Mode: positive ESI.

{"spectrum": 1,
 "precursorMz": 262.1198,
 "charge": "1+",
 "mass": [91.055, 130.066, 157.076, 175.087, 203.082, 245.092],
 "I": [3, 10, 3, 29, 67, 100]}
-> The ion is C13H16N3O3+. RT = 383 s.
Fragment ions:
- 245.092: C13H13N2O3+ loss of NH3
- 203.082: C11H11N2O2+ loss of C2H5NO
- 175.087: C10H11N2O+ loss of C3H5NO2
- 130.066: C9H8N+

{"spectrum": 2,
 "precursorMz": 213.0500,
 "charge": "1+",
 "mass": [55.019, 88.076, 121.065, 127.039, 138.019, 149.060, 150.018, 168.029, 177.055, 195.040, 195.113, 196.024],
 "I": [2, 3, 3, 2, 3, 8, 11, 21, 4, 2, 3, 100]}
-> C8H9N2O5+; most likely C8H8N2O5 as [M+H]+. No structure assigned. RT = 317 s.
Fragment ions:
- 196.024: C8H6NO5+ loss of NH3
- 168.029: C7H6NO4+ loss of CH3NO
- 150.018: C7H4NO3+ loss of CH5NO2

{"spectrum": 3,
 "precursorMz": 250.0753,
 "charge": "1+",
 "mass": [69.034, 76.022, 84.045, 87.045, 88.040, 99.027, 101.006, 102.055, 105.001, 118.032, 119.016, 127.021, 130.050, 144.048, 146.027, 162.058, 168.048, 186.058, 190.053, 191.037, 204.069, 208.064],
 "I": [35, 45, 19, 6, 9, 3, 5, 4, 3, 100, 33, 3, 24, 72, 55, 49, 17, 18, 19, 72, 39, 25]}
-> C9H16NO5S+; most likely C9H15NO5S as [M+H]+. No structure assigned. Likely class: Carboxylic acids and derivatives. RT = 450 s.
Fragment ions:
- 208.064: C7H14NO4S+ loss of C2H2O
- 204.069: C8H14NO3S+ loss of CH2O2
- 191.037: C7H11O4S+ loss of C2H5NO
- 190.053: C7H12NO3S+ loss of C2H4O2
- 186.058: C8H12NO2S+ loss of CH2O2 + H2O
- 168.048: C8H10NOS+ loss of CH6O4
- 162.058: C6H12NO2S+ loss of C3H4O3
- 146.027: C5H8NO2S+
- 144.048: C6H10NOS+
- 130.050: C5H8NO3+
- 119.016: C4H7O2S+
- 118.032: C4H8NOS+
- 101.006: C4H5OS+
- 88.040: C3H6NO2+
- 87.045: C4H7O2+
- 84.045: C4H6NO+
- 76.022: C2H6NS+
- 69.034: C4H5O+
Structure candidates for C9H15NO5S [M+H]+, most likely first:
- 0.35 CC(=O)NC(CSCC(C)C(=O)O)C(=O)O
- 0.26 3-[(2R)-2-acetamido-2-carboxyethyl]sulfanylbutanoic acid, CC(=O)NC(CSC(C)CC(=O)O)C(=O)O
- 0.39 not listed

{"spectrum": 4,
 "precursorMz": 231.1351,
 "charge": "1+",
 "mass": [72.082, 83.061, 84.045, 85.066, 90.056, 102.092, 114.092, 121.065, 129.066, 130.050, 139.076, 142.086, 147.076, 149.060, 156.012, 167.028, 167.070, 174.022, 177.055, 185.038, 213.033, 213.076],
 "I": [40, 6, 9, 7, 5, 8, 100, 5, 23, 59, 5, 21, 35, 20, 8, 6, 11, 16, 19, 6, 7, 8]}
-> C10H19N2O4+; most likely C10H18N2O4 as [M+H]+. No structure assigned. Likely class: Carboxylic acids and derivatives. RT = 346 s.
Fragment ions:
- 167.070: C9H11O3+ loss of CH8N2O
- 149.060: C9H9O2+ loss of CH10N2O2
- 147.076: C5H11N2O3+ loss of C5H8O
- 142.086: C7H12NO2+ loss of C3H7NO2
- 139.076: C8H11O2+ loss of C2H8N2O2
- 130.050: C5H8NO3+
- 129.066: C5H9N2O2+
- 121.065: C8H9O+
- 114.092: C6H12NO+
- 102.092: C5H12NO+
- 90.056: C3H8NO2+
- 85.066: C5H9O+
- 84.045: C4H6NO+
- 83.061: C4H7N2+
- 72.082: C4H10N+

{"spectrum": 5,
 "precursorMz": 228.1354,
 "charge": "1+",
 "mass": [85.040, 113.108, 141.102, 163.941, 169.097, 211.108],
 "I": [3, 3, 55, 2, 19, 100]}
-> C10H18N3O3+; most likely C10H17N3O3 as [M+H]+. No structure assigned. Likely class: Carboxylic acids and derivatives. RT = 269 s.
Fragment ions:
- 211.108: C10H15N2O3+ loss of NH3
- 169.097: C8H13N2O2+ loss of C2H5NO
- 141.102: C7H13N2O+ loss of C3H5NO2
Structure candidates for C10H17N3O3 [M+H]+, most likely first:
- 0.39 Cordycedipeptide A, CCC(C)C1NC(=O)C(CC(N)=O)NC1=O
- 0.20 CC(C)CC1NC(=O)C(CC(N)=O)NC1=O
- 0.41 not listed

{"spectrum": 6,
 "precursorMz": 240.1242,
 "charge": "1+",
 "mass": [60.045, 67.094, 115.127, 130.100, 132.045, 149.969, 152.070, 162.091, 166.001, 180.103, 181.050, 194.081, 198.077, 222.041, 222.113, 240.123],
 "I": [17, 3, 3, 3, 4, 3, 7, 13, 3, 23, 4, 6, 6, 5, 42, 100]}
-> C12H18NO4+; most likely C12H17NO4 as [M+H]+. No structure assigned. RT = 323 s.
Fragment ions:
- 240.123: C12H18NO4+ (precursor)
- 222.113: C12H16NO3+ loss of H2O
- 198.077: C9H12NO4+ loss of C3H6
- 194.081: C10H12NO3+ loss of C2H6O
- 181.050: C9H9O4+ loss of C3H9N
- 180.103: C10H14NO2+ loss of C2H4O2
- 162.091: C10H12NO+ loss of C2H6O3
- 132.045: C8H6NO+
- 60.045: C2H6NO+

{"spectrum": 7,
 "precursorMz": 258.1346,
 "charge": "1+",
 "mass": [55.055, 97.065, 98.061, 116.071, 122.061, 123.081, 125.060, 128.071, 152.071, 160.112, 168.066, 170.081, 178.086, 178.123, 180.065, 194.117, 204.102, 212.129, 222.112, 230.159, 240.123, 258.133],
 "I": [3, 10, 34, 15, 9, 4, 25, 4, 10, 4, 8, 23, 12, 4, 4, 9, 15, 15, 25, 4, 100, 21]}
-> C12H20NO5+; most likely C12H19NO5 as [M+H]+. No structure assigned. RT = 441 s.
Fragment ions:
- 258.133: C12H20NO5+ (precursor)
- 240.123: C12H18NO4+ loss of H2O
- 222.112: C12H16NO3+ loss of 2 H2O
- 212.129: C11H18NO3+ loss of CH2O2
- 204.102: C12H14NO2+ loss of 3 H2O
- 194.117: C11H16NO2+ loss of CH2O2 + H2O
- 178.086: C10H12NO2+ loss of C2H8O3
- 170.081: C8H12NO3+ loss of C4H8O2
- 168.066: C8H10NO3+ loss of C4H10O2
- 160.112: C11H14N+ loss of CH6O5
- 152.071: C8H10NO2+
- 128.071: C6H10NO2+
- 125.060: C7H9O2+
- 122.061: C7H8NO+
- 116.071: C5H10NO2+
- 98.061: C5H8NO+
- 97.065: C6H9O+

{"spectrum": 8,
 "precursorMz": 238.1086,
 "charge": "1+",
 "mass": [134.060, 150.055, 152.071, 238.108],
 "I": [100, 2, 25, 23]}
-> The ion is C12H16NO4+. RT = 265 s.
Fragment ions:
- 238.108: C12H16NO4+ (precursor)
- 152.071: C8H10NO2+ loss of C4H6O2
- 134.060: C8H8NO+

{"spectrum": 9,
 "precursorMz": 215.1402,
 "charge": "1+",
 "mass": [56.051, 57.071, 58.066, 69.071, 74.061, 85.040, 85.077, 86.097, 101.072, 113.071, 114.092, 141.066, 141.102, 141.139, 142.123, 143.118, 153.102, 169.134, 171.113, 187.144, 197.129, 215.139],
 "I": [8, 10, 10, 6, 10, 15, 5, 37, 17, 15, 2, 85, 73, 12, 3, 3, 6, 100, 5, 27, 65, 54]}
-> C10H19N2O3+; most likely C10H18N2O3 as [M+H]+. No structure assigned. RT = 321 s.
Fragment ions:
- 215.139: C10H19N2O3+ (precursor)
- 197.129: C10H17N2O2+ loss of H2O
- 187.144: C9H19N2O2+ loss of CO
- 171.113: C8H15N2O2+ loss of C2H4O
- 169.134: C9H17N2O+ loss of CH2O2
- 153.102: C8H13N2O+ loss of C2H6O2
- 141.139: C8H17N2+ loss of C2H2O3
- 141.102: C7H13N2O+ loss of C3H6O2
- 141.066: C6H9N2O2+ loss of C4H10O
- 113.071: C5H9N2O+
- 101.072: C4H9N2O+
- 86.097: C5H12N+
- 85.077: C4H9N2+
- 85.040: C3H5N2O+
- 74.061: C3H8NO+
- 69.071: C5H9+
- 58.066: C3H8N+
- 57.071: C4H9+
- 56.051: C3H6N+
Structure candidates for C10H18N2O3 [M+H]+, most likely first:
- 0.20 CC(C)CC1NC(=O)C(C(C)O)NC1=O
- 0.08 3-butan-2-yl-6-(1-hydroxyethyl)piperazine-2,5-dione, CCC(C)C1NC(=O)C(C(C)O)NC1=O (in silico)
- 0.72 not listed

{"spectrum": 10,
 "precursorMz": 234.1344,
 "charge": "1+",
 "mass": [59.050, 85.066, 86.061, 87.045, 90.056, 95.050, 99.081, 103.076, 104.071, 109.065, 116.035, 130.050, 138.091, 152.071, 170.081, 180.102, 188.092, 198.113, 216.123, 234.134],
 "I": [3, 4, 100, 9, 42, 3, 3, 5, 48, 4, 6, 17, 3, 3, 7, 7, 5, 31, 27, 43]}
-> [M+H]+ of C10H19NO5. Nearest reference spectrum Hopantenic acid, C(CCC(=O)O)NC(=O)C(O)C(C)(C)CO; the fit is partial, so an isomer is as likely. Belongs to Carboxylic acids and derivatives. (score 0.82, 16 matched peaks). RT = 465 s.
Fragment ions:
- 234.134: C10H20NO5+ (precursor)
- 216.123: C10H18NO4+ loss of H2O
- 198.113: C10H16NO3+ loss of 2 H2O
- 180.102: C10H14NO2+ loss of 3 H2O
- 130.050: C5H8NO3+
- 104.071: C4H10NO2+
- 103.076: C5H11O2+
- 95.050: C6H7O+
- 87.045: C4H7O2+
- 86.061: C4H8NO+
- 85.066: C5H9O+
- 59.050: C3H7O+

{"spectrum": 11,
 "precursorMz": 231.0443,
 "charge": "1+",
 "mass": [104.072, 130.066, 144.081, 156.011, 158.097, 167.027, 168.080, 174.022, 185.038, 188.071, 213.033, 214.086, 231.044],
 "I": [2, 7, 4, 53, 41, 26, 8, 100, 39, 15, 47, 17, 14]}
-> C8H11N2O4S+; most likely C8H10N2O4S as [M+H]+. No structure assigned. Likely class: Carboxylic acids and derivatives. RT = 430 s.
Fragment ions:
- 231.044: C8H11N2O4S+ (precursor)
- 213.033: C8H9N2O3S+ loss of H2O
- 185.038: C7H9N2O2S+ loss of CH2O2
- 174.022: C6H8NO3S+ loss of C2H3NO
- 167.027: C7H7N2OS+ loss of CH2O2 + H2O
- 156.011: C6H6NO2S+ loss of C2H5NO2
Structure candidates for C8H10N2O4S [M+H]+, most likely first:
- 0.20 CC(O)c1nc(C(=O)NCC(=O)O)cs1 (in silico)
- 0.03 NC1C(=O)N2C(C(=O)O)=C(CO)CSC12
- 0.77 not listed

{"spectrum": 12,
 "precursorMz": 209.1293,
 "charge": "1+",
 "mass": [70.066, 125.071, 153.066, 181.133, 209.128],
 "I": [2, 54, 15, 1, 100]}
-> The ion is C11H17N2O2+. RT = 486 s.
Fragment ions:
- 209.128: C11H17N2O2+ (precursor)
- 153.066: C7H9N2O2+ loss of C4H8
- 125.071: C6H9N2O+ loss of C5H8O

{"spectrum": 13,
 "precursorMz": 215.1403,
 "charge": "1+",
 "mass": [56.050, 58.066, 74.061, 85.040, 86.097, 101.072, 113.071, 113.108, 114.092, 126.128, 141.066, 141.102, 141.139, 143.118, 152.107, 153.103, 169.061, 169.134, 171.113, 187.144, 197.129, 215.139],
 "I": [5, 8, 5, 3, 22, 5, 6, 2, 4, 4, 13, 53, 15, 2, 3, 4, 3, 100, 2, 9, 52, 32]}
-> C10H19N2O3+; most likely C10H18N2O3 as [M+H]+. No structure assigned. RT = 266 s.
Fragment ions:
- 215.139: C10H19N2O3+ (precursor)
- 197.129: C10H17N2O2+ loss of H2O
- 187.144: C9H19N2O2+ loss of CO
- 169.134: C9H17N2O+ loss of CH2O2
- 153.103: C8H13N2O+ loss of C2H6O2
- 141.139: C8H17N2+ loss of C2H2O3
- 141.102: C7H13N2O+ loss of C3H6O2
- 141.066: C6H9N2O2+ loss of C4H10O
- 113.071: C5H9N2O+
- 101.072: C4H9N2O+
- 86.097: C5H12N+
- 74.061: C3H8NO+
- 58.066: C3H8N+
- 56.050: C3H6N+
Structure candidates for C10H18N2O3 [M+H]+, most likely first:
- 0.20 CC(C)CC1NC(=O)C(C(C)O)NC1=O
- 0.08 3-butan-2-yl-6-(1-hydroxyethyl)piperazine-2,5-dione, CCC(C)C1NC(=O)C(C(C)O)NC1=O (in silico)
- 0.72 not listed

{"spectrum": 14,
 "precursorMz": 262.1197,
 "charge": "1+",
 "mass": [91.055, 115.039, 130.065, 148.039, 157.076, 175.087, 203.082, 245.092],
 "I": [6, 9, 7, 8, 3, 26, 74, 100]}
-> The ion is C13H16N3O3+. RT = 448 s.
Fragment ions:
- 245.092: C13H13N2O3+ loss of NH3
- 203.082: C11H11N2O2+ loss of C2H5NO
- 175.087: C10H11N2O+ loss of C3H5NO2
- 148.039: C8H6NO2+
- 130.065: C9H8N+
- 115.039: C5H7O3+
- 91.055: C7H7+

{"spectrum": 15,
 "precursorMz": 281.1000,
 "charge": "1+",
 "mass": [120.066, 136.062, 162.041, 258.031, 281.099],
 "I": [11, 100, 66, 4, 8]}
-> C10H13N6O4+; most likely C10H12N6O4 as [M+H]+. No structure assigned. RT = 489 s.
Fragment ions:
- 281.099: C10H13N6O4+ (precursor)
- 162.041: C6H4N5O+
- 136.062: C5H6N5+
- 120.066: C4H10NO3+
Structure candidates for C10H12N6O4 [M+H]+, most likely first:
- 0.39 3-hydroxy-2-(7H-purin-6-ylcarbamoylamino)butanoic acid, CC(O)C(NC(=O)Nc1ncnc2nc[nH]c12)C(=O)O
- 0.61 not listed

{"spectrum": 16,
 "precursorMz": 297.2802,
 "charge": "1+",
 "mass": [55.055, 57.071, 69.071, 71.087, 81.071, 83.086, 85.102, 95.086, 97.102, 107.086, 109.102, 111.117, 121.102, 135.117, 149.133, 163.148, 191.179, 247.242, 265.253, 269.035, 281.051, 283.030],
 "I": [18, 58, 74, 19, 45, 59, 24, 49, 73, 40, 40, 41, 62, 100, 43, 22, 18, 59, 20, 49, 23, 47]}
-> The ion is C19H37O2+. Likely class: Fatty Acyls. RT = 274 s.
Fragment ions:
- 265.253: C18H33O+ loss of CH4O
- 247.242: C18H31+ loss of CH6O2
- 163.148: C12H19+
- 149.133: C11H17+
- 135.117: C10H15+
- 121.102: C9H13+
- 111.117: C8H15+
- 109.102: C8H13+
- 107.086: C8H11+
- 97.102: C7H13+
- 95.086: C7H11+
- 85.102: C6H13+
- 83.086: C6H11+
- 81.071: C6H9+
- 71.087: C5H11+
- 69.071: C5H9+
- 57.071: C4H9+
- 55.055: C4H7+

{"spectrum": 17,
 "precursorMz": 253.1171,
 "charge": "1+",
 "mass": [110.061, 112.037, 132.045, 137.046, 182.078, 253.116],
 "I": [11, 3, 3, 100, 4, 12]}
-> C10H18N2NaO4+; most likely C10H18N2O4 as [M+Na]+. No structure assigned. Likely class: Carboxylic acids and derivatives. Another ion of the same compound would help confirm this. RT = 355 s.
Fragment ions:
- 253.116: C10H18N2NaO4+ (precursor)
- 110.061: C6H8NO+

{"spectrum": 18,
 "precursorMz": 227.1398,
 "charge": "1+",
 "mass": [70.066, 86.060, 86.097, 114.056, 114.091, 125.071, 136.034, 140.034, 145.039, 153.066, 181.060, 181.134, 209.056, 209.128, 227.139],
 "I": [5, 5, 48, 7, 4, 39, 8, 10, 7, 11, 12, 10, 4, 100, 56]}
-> C11H19N2O3+; most likely C11H18N2O3 as [M+H]+. No structure assigned. Likely class: Carboxylic acids and derivatives. RT = 469 s.
Fragment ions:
- 227.139: C11H19N2O3+ (precursor)
- 209.128: C11H17N2O2+ loss of H2O
- 181.134: C10H17N2O+ loss of CH2O2
- 153.066: C7H9N2O2+ loss of C4H10O
- 140.034: C6H6NO3+ loss of C5H13N
- 125.071: C6H9N2O+
- 114.091: C6H12NO+
- 114.056: C5H8NO2+
- 86.097: C5H12N+
- 86.060: C4H8NO+
- 70.066: C4H8N+

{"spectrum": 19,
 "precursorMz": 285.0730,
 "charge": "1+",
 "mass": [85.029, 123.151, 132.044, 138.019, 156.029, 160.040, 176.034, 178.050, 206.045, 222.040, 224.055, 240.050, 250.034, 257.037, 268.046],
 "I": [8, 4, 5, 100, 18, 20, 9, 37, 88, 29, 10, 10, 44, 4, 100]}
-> The ion is C11H13N2O7+. RT = 317 s.
Fragment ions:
- 268.046: C11H10NO7+ loss of NH3
- 250.034: C11H8NO6+ loss of H2O + NH3
- 240.050: C10H10NO6+ loss of CH3NO
- 224.055: C10H10NO5+ loss of CH3NO2
- 222.040: C10H8NO5+ loss of CH5NO2
- 206.045: C10H8NO4+ loss of CH5NO3
- 178.050: C9H8NO3+
- 176.034: C9H6NO3+
- 160.040: C9H6NO2+
- 156.029: C6H6NO4+
- 138.019: C6H4NO3+
- 132.044: C8H6NO+
- 85.029: C4H5O2+

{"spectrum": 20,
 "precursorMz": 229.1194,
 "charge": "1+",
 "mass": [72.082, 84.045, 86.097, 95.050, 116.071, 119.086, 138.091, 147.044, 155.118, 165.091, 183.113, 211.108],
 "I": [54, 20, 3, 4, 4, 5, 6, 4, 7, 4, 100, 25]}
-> C10H17N2O4+; most likely C10H16N2O4 as [M+H]+. No structure assigned. Likely class: Carboxylic acids and derivatives. RT = 305 s.
Fragment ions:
- 211.108: C10H15N2O3+ loss of H2O
- 183.113: C9H15N2O2+ loss of CH2O2
- 155.118: C8H15N2O+ loss of C2H2O3
- 147.044: C9H7O2+ loss of CH10N2O2
- 138.091: C8H12NO+ loss of C2H5NO3
- 119.086: C9H11+
- 95.050: C6H7O+
- 84.045: C4H6NO+
- 72.082: C4H10N+
Structure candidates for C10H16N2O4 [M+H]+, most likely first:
- 0.48 3-(3,6-dioxo-5-propan-2-ylpiperazin-2-yl)propanoic acid, CC(C)C1NC(=O)C(CCC(=O)O)NC1=O
- 0.08 Pyroglutamylvaline, CC(C)C(NC(=O)C1CCC(=O)N1)C(=O)O
- 0.44 not listed

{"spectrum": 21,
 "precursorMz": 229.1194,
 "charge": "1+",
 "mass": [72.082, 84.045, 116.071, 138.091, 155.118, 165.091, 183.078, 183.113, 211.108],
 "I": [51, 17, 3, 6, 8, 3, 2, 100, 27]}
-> C10H17N2O4+; most likely C10H16N2O4 as [M+H]+. No structure assigned. Likely class: Carboxylic acids and derivatives. RT = 361 s.
Fragment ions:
- 211.108: C10H15N2O3+ loss of H2O
- 183.113: C9H15N2O2+ loss of CH2O2
- 155.118: C8H15N2O+ loss of C2H2O3
- 138.091: C8H12NO+ loss of C2H5NO3
- 84.045: C4H6NO+
- 72.082: C4H10N+
Structure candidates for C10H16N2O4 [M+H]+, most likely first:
- 0.48 3-(3,6-dioxo-5-propan-2-ylpiperazin-2-yl)propanoic acid, CC(C)C1NC(=O)C(CCC(=O)O)NC1=O
- 0.08 Pyroglutamylvaline, CC(C)C(NC(=O)C1CCC(=O)N1)C(=O)O
- 0.44 not listed

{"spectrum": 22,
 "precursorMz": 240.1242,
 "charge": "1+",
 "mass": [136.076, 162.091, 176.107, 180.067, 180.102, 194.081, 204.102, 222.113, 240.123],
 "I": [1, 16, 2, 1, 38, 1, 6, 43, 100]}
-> C12H18NO4+; most likely C12H17NO4 as [M+H]+. No structure assigned. RT = 300 s.
Fragment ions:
- 240.123: C12H18NO4+ (precursor)
- 222.113: C12H16NO3+ loss of H2O
- 204.102: C12H14NO2+ loss of 2 H2O
- 180.102: C10H14NO2+ loss of C2H4O2
- 176.107: C11H14NO+ loss of CH2O2 + H2O
- 162.091: C10H12NO+ loss of C2H6O3

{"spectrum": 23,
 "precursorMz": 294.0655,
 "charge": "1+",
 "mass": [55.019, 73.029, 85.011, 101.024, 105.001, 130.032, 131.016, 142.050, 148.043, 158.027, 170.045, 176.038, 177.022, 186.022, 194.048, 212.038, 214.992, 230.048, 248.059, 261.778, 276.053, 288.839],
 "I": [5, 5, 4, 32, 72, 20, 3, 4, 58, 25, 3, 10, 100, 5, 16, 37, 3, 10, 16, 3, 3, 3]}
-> C10H16NO7S+; most likely C10H15NO7S as [M+H]+. No structure assigned. Likely class: Carboxylic acids and derivatives. RT = 311 s.
Fragment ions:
- 248.059: C9H14NO5S+ loss of CH2O2
- 230.048: C9H12NO4S+ loss of CH2O2 + H2O
- 212.038: C9H10NO3S+ loss of CH6O4
- 194.048: C6H12NO4S+
- 186.022: C7H8NO3S+
- 177.022: C6H9O4S+
- 176.038: C6H10NO3S+
- 158.027: C6H8NO2S+
- 148.043: C5H10NO2S+
- 130.032: C5H8NOS+
- 105.001: C3H5O2S+
- 101.024: C4H5O3+
- 73.029: C3H5O2+
- 55.019: C3H3O+
Structure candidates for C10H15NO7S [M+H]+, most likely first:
- 0.11 O=C(O)CCSCC(NC(=O)CCC(=O)O)C(=O)O (in silico)
- 0.03 NC(CSCCC(=O)OC(=O)CCC(=O)O)C(=O)O (in silico)
- 0.86 not listed

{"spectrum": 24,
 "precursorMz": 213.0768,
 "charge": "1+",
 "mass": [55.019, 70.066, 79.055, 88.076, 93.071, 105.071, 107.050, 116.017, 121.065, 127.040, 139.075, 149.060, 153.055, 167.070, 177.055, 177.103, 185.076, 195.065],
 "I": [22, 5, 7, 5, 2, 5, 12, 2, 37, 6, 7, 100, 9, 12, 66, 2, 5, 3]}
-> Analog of 3-phenyllactic acid (O=C(O)C(O)Cc1ccccc1); mass difference +46.0055, +CH2O2. (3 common, 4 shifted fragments) Formula C10H12O5, [M+H]+. The formula is firmer than the structure. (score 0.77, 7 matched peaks). RT = 345 s.
Fragment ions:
- 195.065: C10H11O4+ loss of H2O
- 177.055: C10H9O3+ loss of 2 H2O
- 167.070: C9H11O3+ loss of CH2O2
- 153.055: C8H9O3+ loss of C2H4O2
- 149.060: C9H9O2+ loss of CH2O2 + H2O
- 139.075: C8H11O2+ loss of C2H2O3
- 121.065: C8H9O+ loss of C2H4O4
- 107.050: C7H7O+
- 105.071: C8H9+
- 93.071: C7H9+
- 79.055: C6H7+

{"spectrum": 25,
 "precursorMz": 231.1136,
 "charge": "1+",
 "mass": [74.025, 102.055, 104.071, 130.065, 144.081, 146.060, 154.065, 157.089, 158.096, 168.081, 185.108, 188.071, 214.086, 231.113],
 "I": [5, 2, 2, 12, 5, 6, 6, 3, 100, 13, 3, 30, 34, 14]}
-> [M+H]+ of Tetrahydroharman-3-carboxylic acid (C13H14N2O2); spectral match. CC1NC(C(=O)O)Cc2c1[nH]c1ccccc21. Belongs to Alkaloids and derivatives / Harmala alkaloids. RT = 483 s.
Fragment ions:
- 231.113: C13H15N2O2+ (precursor)
- 214.086: C13H12NO2+ loss of NH3
- 188.071: C11H10NO2+ loss of C2H5N
- 185.108: C12H13N2+ loss of CH2O2
- 168.081: C12H10N+ loss of CH5NO2
- 158.096: C11H12N+ loss of C2H3NO2
- 154.065: C11H8N+ loss of C2H7NO2
- 146.060: C9H8NO+ loss of C4H7NO
- 144.081: C10H10N+ loss of C3H5NO2
- 130.065: C9H8N+ indolylmethyl (quinolinium)
- 102.055: C4H8NO2+
- 74.025: C2H4NO2+

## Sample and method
Organism: Streptomyces coelicolor
MS platform: Diones UltiMate 3000
Preparation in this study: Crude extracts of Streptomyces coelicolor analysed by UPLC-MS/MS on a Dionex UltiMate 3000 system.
Project: Streptomyces data August 2019
Tags: Streptomyces
MassIVE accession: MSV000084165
